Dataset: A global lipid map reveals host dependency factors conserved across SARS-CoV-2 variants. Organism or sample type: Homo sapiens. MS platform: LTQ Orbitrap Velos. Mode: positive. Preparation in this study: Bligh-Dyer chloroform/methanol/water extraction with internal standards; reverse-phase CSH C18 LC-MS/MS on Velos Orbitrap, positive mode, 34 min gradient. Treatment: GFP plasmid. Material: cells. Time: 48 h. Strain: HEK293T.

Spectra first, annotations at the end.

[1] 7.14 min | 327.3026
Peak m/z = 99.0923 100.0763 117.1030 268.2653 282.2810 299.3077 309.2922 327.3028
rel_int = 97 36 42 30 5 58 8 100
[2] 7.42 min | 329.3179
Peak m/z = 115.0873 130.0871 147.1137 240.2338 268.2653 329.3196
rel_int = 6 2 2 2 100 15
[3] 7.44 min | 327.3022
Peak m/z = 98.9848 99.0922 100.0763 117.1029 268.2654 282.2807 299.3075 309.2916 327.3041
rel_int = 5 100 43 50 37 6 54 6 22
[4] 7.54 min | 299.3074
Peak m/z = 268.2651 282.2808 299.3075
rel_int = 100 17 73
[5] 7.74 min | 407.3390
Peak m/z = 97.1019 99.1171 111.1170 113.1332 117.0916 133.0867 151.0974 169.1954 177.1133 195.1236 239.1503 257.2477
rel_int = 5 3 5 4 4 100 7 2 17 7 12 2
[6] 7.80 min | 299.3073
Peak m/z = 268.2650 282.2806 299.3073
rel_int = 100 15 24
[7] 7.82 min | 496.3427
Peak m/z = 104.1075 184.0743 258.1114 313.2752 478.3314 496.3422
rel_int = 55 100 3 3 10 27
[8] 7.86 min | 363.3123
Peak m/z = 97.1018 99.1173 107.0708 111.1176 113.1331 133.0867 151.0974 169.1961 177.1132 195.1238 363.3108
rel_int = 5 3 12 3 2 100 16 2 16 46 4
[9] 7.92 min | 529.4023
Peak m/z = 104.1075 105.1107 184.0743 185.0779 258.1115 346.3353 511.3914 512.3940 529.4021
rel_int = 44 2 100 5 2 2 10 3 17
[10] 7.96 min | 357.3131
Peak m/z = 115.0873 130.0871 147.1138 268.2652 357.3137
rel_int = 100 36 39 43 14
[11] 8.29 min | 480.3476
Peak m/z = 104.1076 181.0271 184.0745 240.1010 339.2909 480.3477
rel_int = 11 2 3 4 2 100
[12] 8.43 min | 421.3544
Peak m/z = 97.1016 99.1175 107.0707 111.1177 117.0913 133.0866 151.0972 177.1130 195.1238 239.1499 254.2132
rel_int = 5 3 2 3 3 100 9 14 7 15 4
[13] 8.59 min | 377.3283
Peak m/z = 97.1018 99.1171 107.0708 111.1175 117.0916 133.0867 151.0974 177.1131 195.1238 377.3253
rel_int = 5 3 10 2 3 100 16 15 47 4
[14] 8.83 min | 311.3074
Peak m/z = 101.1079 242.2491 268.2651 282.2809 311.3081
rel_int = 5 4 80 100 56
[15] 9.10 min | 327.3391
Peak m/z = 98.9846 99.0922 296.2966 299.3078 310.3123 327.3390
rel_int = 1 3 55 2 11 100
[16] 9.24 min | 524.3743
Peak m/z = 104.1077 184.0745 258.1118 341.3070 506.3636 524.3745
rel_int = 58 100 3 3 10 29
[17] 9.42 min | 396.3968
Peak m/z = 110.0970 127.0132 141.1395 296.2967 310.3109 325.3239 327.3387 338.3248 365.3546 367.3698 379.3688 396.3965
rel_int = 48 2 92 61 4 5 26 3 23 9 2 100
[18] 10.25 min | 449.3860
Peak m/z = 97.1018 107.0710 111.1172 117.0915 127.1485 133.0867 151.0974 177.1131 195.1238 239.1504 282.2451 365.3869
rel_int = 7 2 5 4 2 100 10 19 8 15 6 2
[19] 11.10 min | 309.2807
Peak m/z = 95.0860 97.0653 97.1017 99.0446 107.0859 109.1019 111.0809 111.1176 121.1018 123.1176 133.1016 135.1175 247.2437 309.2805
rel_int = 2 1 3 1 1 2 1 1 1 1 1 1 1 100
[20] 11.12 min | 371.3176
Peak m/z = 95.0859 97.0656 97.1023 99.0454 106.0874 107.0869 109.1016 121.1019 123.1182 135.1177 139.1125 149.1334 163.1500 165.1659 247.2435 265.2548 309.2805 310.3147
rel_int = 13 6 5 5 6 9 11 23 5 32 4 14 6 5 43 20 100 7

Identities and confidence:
1 (327.3026): Likely formula C19H38N2O2 ([M+H]+, ion C19H39N2O2+).
Structure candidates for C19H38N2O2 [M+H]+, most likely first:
CCCCCCCCCCCCCC(=O)NCCCCNC=O (in silico), p=0.07
CCCCCCCCCCCCCC(=O)NCCCNC(C)=O (in silico), p=0.03
CCCCCCCCCCCCCC(=O)NCCCN(C)C=O (in silico), p=0.03
not listed, p=0.87
Assigned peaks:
99.0923: C5H11N2+
100.0763: C5H10NO+
117.1030: C5H13N2O+
268.2653: C17H34NO+ (loss of C2H5NO)
282.2810: C18H36NO+ (loss of CH3NO)
299.3077: C18H39N2O+ (loss of CO)
309.2922: C19H37N2O+ (loss of H2O)
327.3028: C19H39N2O2+ (precursor)
2 (329.3179): The ion is C19H41N2O2+.
Structure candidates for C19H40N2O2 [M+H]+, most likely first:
N,N-dimethyl-3-(tetradecanoylamino)propan-1-amine oxide, CCCCCCCCCCCCCC(=O)NCCC[N+](C)(C)[O-], p=0.27
not listed, p=0.73
Assigned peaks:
115.0873: C5H11N2O+
268.2653: C17H34NO+ (loss of C2H7NO)
329.3196: C19H41N2O2+ (precursor)
3 (327.3022): Likely formula C19H38N2O2 ([M+H]+, ion C19H39N2O2+).
Structure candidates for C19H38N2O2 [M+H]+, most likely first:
CCCCCCCCCCCCCC(=O)NCCCCNC=O (in silico), p=0.07
CCCCCCCCCCCCCC(=O)NCCCNC(C)=O (in silico), p=0.03
CCCCCCCCCCCCCC(=O)NCCCN(C)C=O (in silico), p=0.03
not listed, p=0.87
Assigned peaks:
99.0922: C5H11N2+
100.0763: C5H10NO+
117.1029: C5H13N2O+
268.2654: C17H34NO+ (loss of C2H5NO)
282.2807: C18H36NO+ (loss of CH3NO)
299.3075: C18H39N2O+ (loss of CO)
309.2916: C19H37N2O+ (loss of H2O)
327.3041: C19H39N2O2+ (precursor)
4 (299.3074): Likely formula C18H38N2O ([M+H]+, ion C18H39N2O+).
Structure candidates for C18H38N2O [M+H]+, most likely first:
N-[3-(methylamino)propyl]tetradecanamide, CCCCCCCCCCCCCC(=O)NCCCNC, p=0.44
not listed, p=0.56
Assigned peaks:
268.2651: C17H34NO+ (loss of CH5N)
282.2808: C18H36NO+ (loss of NH3)
299.3075: C18H39N2O+ (precursor)
5 (407.3390): Formula C22H46O6, ion [M+H]+. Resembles Laureth-5 (O(CCOCCO)CCOCCOCCOCCCCCCCCCCCC) but not peak for peak; possibly an isomer. Branching and double-bond position are not determined by this spectrum.
Assigned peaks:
97.1019: C7H13+
99.1171: C7H15+
111.1170: C8H15+
113.1332: C8H17+
117.0916: C6H13O2+
151.0974: C6H15O4+
169.1954: C12H25+
195.1236: C8H19O5+
239.1503: C10H23O6+
6 (299.3073): Likely formula C18H38N2O ([M+H]+, ion C18H39N2O+).
Structure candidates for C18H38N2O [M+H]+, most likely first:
N-[3-(methylamino)propyl]tetradecanamide, CCCCCCCCCCCCCC(=O)NCCCNC, p=0.44
not listed, p=0.56
Assigned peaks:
268.2650: C17H34NO+ (loss of CH5N)
282.2806: C18H36NO+ (loss of NH3)
299.3073: C18H39N2O+ (precursor)
7 (496.3427): Level 3: LPC 16:0 | C24H50NO7P | [M+H]+.
Assigned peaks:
104.1075: C5H14NO+
184.0743: C5H15NO4P+
478.3314: C24H49NO6P+ (loss of H2O)
496.3422: C24H51NO7P+ (precursor)
8 (363.3123): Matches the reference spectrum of 3,6,9,12-Tetraoxatetracosan-1-ol. Formula C20H42O5, ion [M+H]+, structure CCCCCCCCCCCCOCCOCCOCCOCCO. The spectrum does not place double bonds or branches.
Assigned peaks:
151.0974: C6H15O4+
169.1961: C12H25+
195.1238: C8H19O5+
363.3108: C20H43O5+ (precursor)
9 (529.4023): Level 4: C32H53N2O4+.
Assigned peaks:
104.1075: C5H14NO+
184.0743: C9H12O4+•
511.3914: C32H51N2O3+ (loss of H2O)
529.4021: C32H53N2O4+ (precursor)
10 (357.3131): The ion is C20H41N2O3+. Likely class: Carboxylic acids and derivatives.
Assigned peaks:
115.0873: C5H11N2O+
130.0871: C6H12NO2+
147.1138: C6H15N2O2+
268.2652: C17H34NO+ (loss of C3H7NO2)
357.3137: C20H41N2O3+ (precursor)
11 (480.3476): Likely formula C24H50NO6P ([M+H]+, ion C24H51NO6P+).
Assigned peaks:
104.1076: C5H14NO+
181.0271: C5H10O5P+
184.0745: C5H15NO4P+
240.1010: C8H19NO5P+
339.2909: C21H39O3+
480.3477: C24H51NO6P+ (precursor)
12 (421.3544): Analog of Laureth-5 (CCCCCCCCCCCCOCCOCCOCCOCCOCCO); mass difference +14.0157, +CH2. Formula C23H48O6, [M+H]+. Treat the relationship as a lead only.
Assigned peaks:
97.1016: C7H13+
99.1175: C7H15+
111.1177: C8H15+
117.0913: C6H13O2+
151.0972: C6H15O4+
195.1238: C8H19O5+
239.1499: C10H23O6+
13 (377.3283): Likely formula C21H44O5 ([M+H]+, ion C21H45O5+).
Structure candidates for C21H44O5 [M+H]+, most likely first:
2-[2-[2-(2-tridecoxyethoxy)ethoxy]ethoxy]ethanol, CCCCCCCCCCCCCOCCOCCOCCOCCO, p=0.30
2-[2-[2-[2-(11-methyldodecoxy)ethoxy]ethoxy]ethoxy]ethanol, CC(C)CCCCCCCCCCOCCOCCOCCOCCO, p=0.06
not listed, p=0.64
Assigned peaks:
97.1018: C7H13+
107.0708: C4H11O3+
151.0974: C6H15O4+
195.1238: C8H19O5+
377.3253: C21H45O5+ (precursor)
14 (311.3074): Likely formula C19H38N2O ([M+H]+, ion C19H39N2O+).
Assigned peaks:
101.1079: C5H13N2+
242.2491: C15H32NO+ (loss of C4H7N)
268.2651: C17H34NO+ (loss of C2H5N)
282.2809: C18H36NO+ (loss of CH3N)
311.3081: C19H39N2O+ (precursor)
15 (327.3391): Likely formula C20H42N2O ([M+H]+, ion C20H43N2O+).
Structure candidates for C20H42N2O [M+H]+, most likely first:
N-[3-(methylamino)propyl]hexadecanamide, CCCCCCCCCCCCCCCC(=O)NCCCNC, p=0.29
not listed, p=0.71
Assigned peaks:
99.0922: C5H11N2+
296.2966: C19H38NO+ (loss of CH5N)
310.3123: C20H40NO+ (loss of NH3)
327.3390: C20H43N2O+ (precursor)
16 (524.3743): Fragments are those of a lysophosphatidylcholine. Mass fits LPC 18:0, C26H54NO7P, as [M+H]+.
Assigned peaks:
104.1077: C5H14NO+
184.0745: C5H15NO4P+
506.3636: C26H53NO6P+ (loss of H2O)
524.3745: C26H55NO7P+ (precursor)
17 (396.3968): Likely formula C24H49N3O ([M+H]+, ion C24H50N3O+).
Assigned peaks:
110.0970: C7H12N+
141.1395: C8H17N2+
296.2967: C19H38NO+
325.3239: C20H41N2O+ (loss of C4H9N)
327.3387: C20H43N2O+ (loss of C4H7N)
365.3546: C23H45N2O+ (loss of CH5N)
367.3698: C23H47N2O+ (loss of CH3N)
396.3965: C24H50N3O+ (precursor)
18 (449.3860): Likely formula C25H52O6 ([M+H]+, ion C25H53O6+).
Structure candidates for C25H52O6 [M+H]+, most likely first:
CCCCCCCCCCCCCCCOCCOCCOCCOCCOCCO, p=0.47
CC(C)CCCC(C)CCCC(C)CCOCCOCCOCCOCCOCCO, p=0.08
not listed, p=0.45
Assigned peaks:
97.1018: C7H13+
111.1172: C8H15+
151.0974: C6H15O4+
195.1238: C8H19O5+
239.1504: C10H23O6+
19 (309.2807): The ion is C20H37O2+. Possibly an in-source product of 20.
Assigned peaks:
95.0860: C7H11+
97.0653: C6H9O+
97.1017: C7H13+
99.0446: C5H7O2+
107.0859: C8H11+
109.1019: C8H13+
111.0809: C7H11O+
111.1176: C8H15+
121.1018: C9H13+
123.1176: C9H15+
133.1016: C10H13+
135.1175: C10H15+
247.2437: C18H31+ (loss of C2H6O2)
309.2805: C20H37O2+ (precursor)
20 (371.3176): Likely formula C22H42O4 ([M+H]+, ion C22H43O4+).
Structure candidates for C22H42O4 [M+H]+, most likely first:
2-(2-hydroxyethoxy)ethyl (Z)-octadec-9-enoate, CCCCCCCCC=CCCCCCCCC(=O)OCCOCCO, p=0.48
not listed, p=0.52
Assigned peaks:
95.0859: C7H11+
97.0656: C6H9O+
97.1023: C7H13+
99.0454: C5H7O2+
107.0869: C8H11+
109.1016: C8H13+
121.1019: C9H13+
123.1182: C9H15+
135.1177: C10H15+
149.1334: C11H17+
163.1500: C12H19+
265.2548: C18H33O+
309.2805: C20H37O2+ (loss of C2H6O2)
